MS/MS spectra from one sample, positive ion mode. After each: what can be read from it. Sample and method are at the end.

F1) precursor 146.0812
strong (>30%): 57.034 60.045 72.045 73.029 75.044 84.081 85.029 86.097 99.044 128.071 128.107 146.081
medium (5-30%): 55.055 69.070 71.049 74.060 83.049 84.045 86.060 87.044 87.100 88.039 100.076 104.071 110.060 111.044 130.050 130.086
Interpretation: Composition C6H12NO3+; not identified further. Confidence 0.99. Elutes at 17 s.
Annotated peaks: 55.055 = C4H7+ (loss of C2H5NO3); 57.034 = C3H5O+ (loss of C3H7NO2); 60.045 = C2H6NO+ (loss of C4H6O2); 69.070 = C5H9+ (loss of CH3NO3); 71.049 = C4H7O+ (loss of C2H5NO2); 72.045 = C3H6NO+ (loss of C3H6O2); 73.029 = C3H5O2+ (loss of C3H7NO); 74.060 = C3H8NO+ (loss of C3H4O2); 75.044 = C3H7O2+ (loss of C3H5NO); 83.049 = C5H7O+ (loss of CH5NO2); 84.045 = C4H6NO+ (loss of C2H6O2); 84.081 = C5H10N+ (loss of CH2O3); 85.029 = C4H5O2+ (loss of C2H7NO); 86.060 = C4H8NO+ (loss of C2H4O2); 87.044 = C4H7O2+ (loss of C2H5NO); 88.039 = C3H6NO2+ (loss of C3H6O); 99.044 = C5H7O2+ (loss of CH5NO); 100.076 = C5H10NO+ (loss of CH2O2); 104.071 = C4H10NO2+ (loss of C2H2O); 110.060 = C6H8NO+ (loss of 2 H2O); 111.044 = C6H7O2+ (loss of H2O + NH3); 128.071 = C6H10NO2+ (loss of H2O); 130.050 = C5H8NO3+ (loss of CH4); 146.081 = precursor

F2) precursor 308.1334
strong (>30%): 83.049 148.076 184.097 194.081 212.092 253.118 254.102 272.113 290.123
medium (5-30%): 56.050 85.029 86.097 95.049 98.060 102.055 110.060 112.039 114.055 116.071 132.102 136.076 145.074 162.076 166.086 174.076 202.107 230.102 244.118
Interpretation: Composition C12H22NO8+; not identified further. Confidence 0.91. Elutes at 22 s.
Chance of each structure for C12H21NO8 [M+H]+: CC(=O)NC1C(O)CC(O)(C(=O)O)CC1C(O)C(O)CO (14%); COC(=O)C1(O)CC(O)C(NC(C)=O)C(CC(O)CO)O1 (12%); CC(=O)NC1C(C)CC(O)(C(=O)O)OC1C(O)C(O)CO (10%); other (64%)
Annotated peaks: 56.050 = C3H6N+; 83.049 = C5H7O+; 85.029 = C4H5O2+; 86.097 = C5H12N+; 95.049 = C6H7O+; 98.060 = C5H8NO+; 102.055 = C4H8NO2+; 110.060 = C6H8NO+ (loss of C6H14O7); 112.039 = C5H6NO2+ (loss of C7H16O6); 114.055 = C5H8NO2+ (loss of C7H14O6); 116.071 = C5H10NO2+ (loss of C7H12O6); 132.102 = C6H14NO2+ (loss of C6H8O6); 136.076 = C8H10NO+ (loss of C4H12O7); 148.076 = C9H10NO+ (loss of C3H12O7); 162.076 = C6H12NO4+ (loss of C6H10O4); 166.086 = C9H12NO2+ (loss of C3H10O6); 174.076 = C7H12NO4+ (loss of C5H10O4); 184.097 = C9H14NO3+ (loss of C3H8O5); 194.081 = C10H12NO3+ (loss of C2H10O5); 202.107 = C9H16NO4+ (loss of C3H6O4); 212.092 = C10H14NO4+ (loss of C2H8O4); 230.102 = C10H16NO5+ (loss of C2H6O3); 244.118 = C11H18NO5+ (loss of CH2O2 + H2O); 254.102 = C12H16NO5+ (loss of 3 H2O); 272.113 = C12H18NO6+ (loss of 2 H2O); 290.123 = C12H20NO7+ (loss of H2O)

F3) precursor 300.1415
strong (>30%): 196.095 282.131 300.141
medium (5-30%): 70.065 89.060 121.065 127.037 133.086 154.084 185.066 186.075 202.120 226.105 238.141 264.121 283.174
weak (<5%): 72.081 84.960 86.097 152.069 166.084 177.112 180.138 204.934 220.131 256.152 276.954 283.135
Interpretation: Composition C12H23NNaO6+; not identified further. This ion alone may not settle the call. Confidence 0.93. Elutes at 25 s.
Annotated peaks: 70.065 = C4H8N+; 86.097 = C5H12N+; 89.060 = C4H9O2+; 121.065 = C8H9O+ (loss of C4H14NNaO5); 127.037 = C4H8NaO3+ (loss of C8H15NO3); 152.069 = C6H11NNaO2+ (loss of C6H12O4); 154.084 = C6H13NNaO2+ (loss of C6H10O4); 166.084 = C7H13NNaO2+ (loss of C5H10O4); 177.112 = C8H17O4+ (loss of C4H6NNaO2); 180.138 = C11H18NO+ (loss of CH5NaO5); 186.075 = C6H13NNaO4+ (loss of C6H10O2); 196.095 = C8H15NNaO3+ (loss of C4H8O3); 220.131 = C11H19NNaO2+ (loss of CH4O4); 226.105 = C9H17NNaO4+ (loss of C3H6O2); 238.141 = C11H21NNaO3+ (loss of CH2O3); 256.152 = C11H23NNaO4+ (loss of CO2); 282.131 = C12H21NNaO5+ (loss of H2O); 300.141 = precursor

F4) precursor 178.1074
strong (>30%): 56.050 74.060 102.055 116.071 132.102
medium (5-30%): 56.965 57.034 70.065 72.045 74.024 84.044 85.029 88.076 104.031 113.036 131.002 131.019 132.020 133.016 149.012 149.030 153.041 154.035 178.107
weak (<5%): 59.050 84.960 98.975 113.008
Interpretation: C7H16NO4+; most likely C7H15NO4 as [M+H]+. No structure assigned. Confidence 0.98. Elutes at 22 s.
Chance of each structure for C7H15NO4 [M+H]+: CC(CO)NC(C(=O)O)C(C)O (23%); 2-amino-4-(2-hydroxypropoxy)butanoic acid, CC(O)COCCC(N)C(=O)O (4%); other (73%)
Annotated peaks: 56.050 = C3H6N+ (loss of C4H10O4); 57.034 = C3H5O+ (loss of C4H11NO3); 70.065 = C4H8N+ (loss of C3H8O4); 72.045 = C3H6NO+ (loss of C4H10O3); 74.024 = C2H4NO2+ (loss of C5H12O2); 74.060 = C3H8NO+ (loss of C4H8O3); 84.044 = C4H6NO+ (loss of C3H10O3); 85.029 = C4H5O2+ (loss of C3H11NO2); 88.076 = C4H10NO+ (loss of C3H6O3); 102.055 = C4H8NO2+ (loss of C3H8O2); 116.071 = C5H10NO2+ (loss of C2H6O2); 132.102 = C6H14NO2+ (loss of CH2O2); 178.107 = precursor

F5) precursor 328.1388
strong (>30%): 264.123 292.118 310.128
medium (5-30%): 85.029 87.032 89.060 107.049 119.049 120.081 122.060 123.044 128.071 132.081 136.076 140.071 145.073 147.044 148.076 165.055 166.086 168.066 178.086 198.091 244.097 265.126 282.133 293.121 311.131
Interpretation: C15H22NO7+; most likely C15H21NO7 as [M+H]+. No structure assigned. Confidence 0.99. Elutes at 26 s.
Chance of each structure for C15H21NO7 [M+H]+: O=C(O)C(Cc1ccc(O)cc1)NCC1(O)OC(CO)CC1O (in silico) (7%); O=CC(NC(Cc1ccccc1)C(=O)O)C(O)C(O)C(O)CO (4%); other (89%)
Annotated peaks: 85.029 = C4H5O2+; 89.060 = C4H9O2+; 107.049 = C7H7O+; 119.049 = C8H7O+; 120.081 = C8H10N+; 122.060 = C7H8NO+; 123.044 = C7H7O2+; 128.071 = C6H10NO2+; 132.081 = C9H10N+ (loss of C6H12O7); 136.076 = C8H10NO+ (loss of C7H12O6); 140.071 = C7H10NO2+ (loss of C8H12O5); 147.044 = C9H7O2+ (loss of C6H15NO5); 148.076 = C9H10NO+ (loss of C6H12O6); 165.055 = C9H9O3+ (loss of C6H13NO4); 166.086 = C9H12NO2+ (loss of C6H10O5); 168.066 = C8H10NO3+ (loss of C7H12O4); 178.086 = C10H12NO2+ (loss of C5H10O5); 198.091 = C13H12NO+ (loss of C2H10O6); 244.097 = C14H14NO3+ (loss of CH8O4); 264.123 = C14H18NO4+ (loss of CH2O2 + H2O); 282.133 = C14H20NO5+ (loss of CH2O2); 292.118 = C15H18NO5+ (loss of 2 H2O); 310.128 = C15H20NO6+ (loss of H2O)

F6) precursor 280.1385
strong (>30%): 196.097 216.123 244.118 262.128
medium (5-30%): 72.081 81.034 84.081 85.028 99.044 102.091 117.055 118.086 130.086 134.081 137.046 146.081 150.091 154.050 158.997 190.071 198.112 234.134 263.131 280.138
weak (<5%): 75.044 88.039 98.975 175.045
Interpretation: C11H22NO7+; most likely C11H21NO7 as [M+H]+. No structure assigned. Confidence 0.97. Elutes at 21 s.
Chance of each structure for C11H21NO7 [M+H]+: N-(1-Deoxy-1-fructosyl)valine, CC(C)C(NCC1(O)OC(CO)C(O)C1O)C(=O)O (15%); CC(C)C(NCC(=O)C(O)C(O)C(O)CO)C(=O)O (8%); N-(1-deoxy-fructopyranos-1-yl)-valine betaine, CC(C)C(NCC1(O)OCC(O)C(O)C1O)C(=O)O (7%); other (70%)
Annotated peaks: 72.081 = C4H10N+; 75.044 = C3H7O2+; 81.034 = C5H5O+ (loss of C6H17NO6); 84.081 = C5H10N+ (loss of C6H12O7); 85.028 = C4H5O2+ (loss of C7H17NO5); 88.039 = C3H6NO2+ (loss of C8H16O5); 99.044 = C5H7O2+ (loss of C6H15NO5); 102.091 = C5H12NO+ (loss of C6H10O6); 117.055 = C5H9O3+ (loss of C6H13NO4); 118.086 = C5H12NO2+ (loss of C6H10O5); 130.086 = C6H12NO2+ (loss of C5H10O5); 134.081 = C5H12NO3+ (loss of C6H10O4); 146.081 = C6H12NO3+ (loss of C5H10O4); 150.091 = C9H12NO+ (loss of C2H10O6); 154.050 = C7H8NO3+ (loss of C4H14O4); 190.071 = C7H12NO5+ (loss of C4H10O2); 196.097 = C10H14NO3+ (loss of CH8O4); 198.112 = C10H16NO3+ (loss of CH6O4); 216.123 = C10H18NO4+ (loss of CH2O2 + H2O); 234.134 = C10H20NO5+ (loss of CH2O2); 244.118 = C11H18NO5+ (loss of 2 H2O); 262.128 = C11H20NO6+ (loss of H2O); 280.138 = precursor

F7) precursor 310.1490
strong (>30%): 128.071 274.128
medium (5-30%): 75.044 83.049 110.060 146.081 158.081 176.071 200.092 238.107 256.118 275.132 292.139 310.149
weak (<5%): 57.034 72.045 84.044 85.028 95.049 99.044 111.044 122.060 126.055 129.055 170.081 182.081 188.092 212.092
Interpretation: Composition C12H24NO8+; not identified further. Confidence 0.93. Elutes at 19 s.
Annotated peaks: 75.044 = C3H7O2+; 83.049 = C5H7O+; 99.044 = C5H7O2+; 110.060 = C6H8NO+; 111.044 = C6H7O2+ (loss of C6H17NO6); 128.071 = C6H10NO2+ (loss of C6H14O6); 146.081 = C6H12NO3+ (loss of C6H12O5); 158.081 = C7H12NO3+ (loss of C5H12O5); 176.071 = C10H10NO2+ (loss of C2H14O6); 200.092 = C9H14NO4+ (loss of C3H10O4); 238.107 = C12H16NO4+ (loss of H8O4); 256.118 = C12H18NO5+ (loss of 3 H2O); 274.128 = C12H20NO6+ (loss of 2 H2O); 292.139 = C12H22NO7+ (loss of H2O); 310.149 = precursor

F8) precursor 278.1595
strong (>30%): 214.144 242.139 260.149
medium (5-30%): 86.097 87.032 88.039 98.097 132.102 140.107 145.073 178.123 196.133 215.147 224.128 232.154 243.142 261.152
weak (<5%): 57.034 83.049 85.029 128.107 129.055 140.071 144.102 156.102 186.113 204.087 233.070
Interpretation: Level 3: related to the [M+H]+ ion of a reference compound, CC(C)CC(NC(C=O)C(O)C(O)C(O)CO)C(=O)O, with -O (-15.9949 Da). So [M+H]+ of C12H23NO6. Treat the relationship as a lead only. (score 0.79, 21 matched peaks). Elutes at 25 s.
Annotated peaks: 83.049 = C5H7O+ (loss of C7H17NO5); 85.029 = C4H5O2+ (loss of C8H19NO4); 86.097 = C5H12N+ (loss of C7H12O6); 128.107 = C7H14NO+ (loss of C5H10O5); 132.102 = C6H14NO2+ (loss of C6H10O4); 140.071 = C7H10NO2+ (loss of C5H14O4); 140.107 = C8H14NO+ (loss of C4H10O5); 178.123 = C11H16NO+ (loss of CH8O5); 186.113 = C9H16NO3+ (loss of C3H8O3); 196.133 = C11H18NO2+ (loss of CH6O4); 204.087 = C8H14NO5+ (loss of C4H10O); 214.144 = C11H20NO3+ (loss of CH2O2 + H2O); 224.128 = C12H18NO3+ (loss of 3 H2O); 232.154 = C11H22NO4+ (loss of CH2O2); 242.139 = C12H20NO4+ (loss of 2 H2O); 260.149 = C12H22NO5+ (loss of H2O)

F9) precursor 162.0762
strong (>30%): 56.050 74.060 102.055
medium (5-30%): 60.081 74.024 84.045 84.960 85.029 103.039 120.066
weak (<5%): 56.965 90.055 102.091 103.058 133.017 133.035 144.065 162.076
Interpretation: Composition C6H12NO4+; not identified further. Likely class: Carboxylic acids and derivatives. Confidence 0.99. Elutes at 21 s.
Annotated peaks: 56.050 = C3H6N+ (loss of C3H6O4); 60.081 = C3H10N+ (loss of C3H2O4); 74.024 = C2H4NO2+ (loss of C4H8O2); 74.060 = C3H8NO+ (loss of C3H4O3); 84.045 = C4H6NO+ (loss of C2H6O3); 85.029 = C4H5O2+ (loss of C2H7NO2); 102.055 = C4H8NO2+ (loss of C2H4O2); 103.039 = C4H7O3+ (loss of C2H5NO); 120.066 = C4H10NO3+ (loss of C2H2O); 162.076 = precursor

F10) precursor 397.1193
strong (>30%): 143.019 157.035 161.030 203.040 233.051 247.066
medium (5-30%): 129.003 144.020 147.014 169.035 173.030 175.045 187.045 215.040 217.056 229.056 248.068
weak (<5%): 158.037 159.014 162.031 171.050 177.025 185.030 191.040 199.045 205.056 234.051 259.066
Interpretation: No annotation. Elutes at 19 s.

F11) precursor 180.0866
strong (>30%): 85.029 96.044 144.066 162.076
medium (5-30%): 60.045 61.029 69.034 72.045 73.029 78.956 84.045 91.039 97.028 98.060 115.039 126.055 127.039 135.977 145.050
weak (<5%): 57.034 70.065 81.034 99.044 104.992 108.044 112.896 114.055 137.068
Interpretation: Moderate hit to Glucosamine, C1(O)C(N)C(O)OC(CO)C1O; C6H13NO5 as [M+H]+. The formula is firmer than the structure. Ambiguous: 2-amino-3,4,5,6-tetrahydroxyhexanal (NC(C=O)C(O)C(O)C(O)CO) fits too. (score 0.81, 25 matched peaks). Elutes at 15 s.
Annotated peaks: 57.034 = C3H5O+ (loss of C3H9NO4); 60.045 = C2H6NO+ (loss of C4H8O4); 61.029 = C2H5O2+ (loss of C4H9NO3); 69.034 = C4H5O+ (loss of C2H9NO4); 70.065 = C4H8N+ (loss of C2H6O5); 72.045 = C3H6NO+ (loss of C3H8O4); 73.029 = C3H5O2+ (loss of C3H9NO3); 81.034 = C5H5O+ (loss of CH9NO4); 84.045 = C4H6NO+ (loss of C2H8O4); 85.029 = C4H5O2+ (loss of C2H9NO3); 96.044 = C5H6NO+ (loss of CH8O4); 97.028 = C5H5O2+ (loss of CH9NO3); 98.060 = C5H8NO+ (loss of CH6O4); 99.044 = C5H7O2+ (loss of CH7NO3); 108.044 = C6H6NO+ (loss of H8O4); 114.055 = C5H8NO2+ (loss of CH6O3); 115.039 = C5H7O3+ (loss of CH7NO2); 126.055 = C6H8NO2+ (loss of 3 H2O); 127.039 = C6H7O3+ (loss of 2 H2O + NH3); 144.066 = C6H10NO3+ (loss of 2 H2O); 145.050 = C6H9O4+ (loss of H2O + NH3); 162.076 = C6H12NO4+ (loss of H2O)

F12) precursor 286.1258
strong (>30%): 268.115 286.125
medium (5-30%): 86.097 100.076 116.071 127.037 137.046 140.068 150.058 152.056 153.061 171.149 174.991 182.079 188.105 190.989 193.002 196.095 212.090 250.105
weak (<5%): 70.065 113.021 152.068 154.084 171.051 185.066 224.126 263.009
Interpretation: Composition C11H21NNaO6+; not identified further. This ion alone may not settle the call. Confidence 0.96. Elutes at 22 s.
Annotated peaks: 70.065 = C4H8N+; 86.097 = C5H12N+; 100.076 = C5H10NO+ (loss of C6H11NaO5); 113.021 = C3H6NaO3+ (loss of C8H15NO3); 116.071 = C5H10NO2+ (loss of C6H11NaO4); 127.037 = C4H8NaO3+ (loss of C7H13NO3); 140.068 = C5H11NNaO2+ (loss of C6H10O4); 152.068 = C6H11NNaO2+ (loss of C5H10O4); 154.084 = C6H13NNaO2+ (loss of C5H8O4); 182.079 = C7H13NNaO3+ (loss of C4H8O3); 196.095 = C8H15NNaO3+ (loss of C3H6O3); 212.090 = C8H15NNaO4+ (loss of C3H6O2); 224.126 = C10H19NNaO3+ (loss of CH2O3); 268.115 = C11H19NNaO5+ (loss of H2O); 286.125 = precursor

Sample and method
Species: Homo sapiens
Acquired on: Q Exactive
Study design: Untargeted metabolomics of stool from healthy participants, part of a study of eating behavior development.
Method: C18 RP-UHPLC, Q Exactive, positive mode
Extract: ethanol-water (9:1)
Clinical group: healthy
Material: stool
Title: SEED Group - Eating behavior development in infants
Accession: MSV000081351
